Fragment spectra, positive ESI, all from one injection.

spec = Spectrum(spectrum_id="F1", pepmass=662.3751, z="1+", Mz=[71.0498,83.0496,85.0289,111.0443,129.0546,147.0650,255.2105,301.2161,309.1166,319.2267], RelativeIntensity=[5,5,18,5,29,9,23,100,5,35], assignment=["C4H7O+","C5H7O+","C4H5O2+","C6H7O2+","C6H9O3+","C6H11O4+","C19H27+","C20H29O2+","","C20H31O3+"])
ID: Likely formula C32H52O13 ([M+NH4]+, ion C32H56NO13+). Class: Prenol lipids. (p = 0.97). Observed at 5.7 min.

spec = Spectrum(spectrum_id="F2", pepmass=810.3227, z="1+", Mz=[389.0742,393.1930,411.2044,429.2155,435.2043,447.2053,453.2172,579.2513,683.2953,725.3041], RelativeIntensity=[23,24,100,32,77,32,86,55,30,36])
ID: No confident match or formula. Observed at 5.7 min.

spec = Spectrum(spectrum_id="F3", pepmass=450.2489, z="1+", Mz=[166.0499,238.0704,404.2436,414.2270,432.2379,450.2484], RelativeIntensity=[6,5,8,22,100,39], assignment=["C8H8NO3+","C11H12NO5+","C23H34NO5+ loss of CH2O2","C24H32NO5+ loss of 2 H2O","C24H34NO6+ loss of H2O","precursor"])
ID: Ion formula C24H36NO7+; adduct and structure open. (p = 0.99). Observed at 5.7 min.

spec = Spectrum(spectrum_id="F4", pepmass=748.3755, z="1+", Mz=[83.0497,85.0289,111.0443,127.0390,129.0547,145.0494,255.2105,273.2211,301.2160,319.2268], RelativeIntensity=[8,19,7,8,31,8,31,7,100,11], assignment=["C5H7O+","C4H5O2+","C6H7O2+","C6H7O3+","C6H9O3+","C6H9O4+","C19H27+","C19H29O+","C20H29O2+","C20H31O3+"])
ID: Likely formula C35H54O16 ([M+NH4]+, ion C35H58NO16+). Class: Prenol lipids. (p = 0.97). Observed at 5.7 min.

spec = Spectrum(spectrum_id="F5", pepmass=753.3309, z="1+", Mz=[127.0005,271.0421,313.0891,359.2189,373.1099,417.0996,563.2820,607.2725,709.3423,753.3317], RelativeIntensity=[13,12,82,81,42,50,22,100,9,51], assignment=["C3H4NaO4+","C9H12NaO8+","C12H18NaO8+","C20H32NaO4+","C14H22NaO10+","C15H22NaO12+","C28H44NaO10+","C29H44NaO12+","C34H54NaO14+ loss of CO2","precursor"])
ID: Likely formula C35H54O16 ([M+Na]+, ion C35H54NaO16+). Class: Prenol lipids. (p = 0.93). Observed at 5.7 min.

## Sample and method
Species: Stokesia
Instrument: Orbitrap Fusion
Study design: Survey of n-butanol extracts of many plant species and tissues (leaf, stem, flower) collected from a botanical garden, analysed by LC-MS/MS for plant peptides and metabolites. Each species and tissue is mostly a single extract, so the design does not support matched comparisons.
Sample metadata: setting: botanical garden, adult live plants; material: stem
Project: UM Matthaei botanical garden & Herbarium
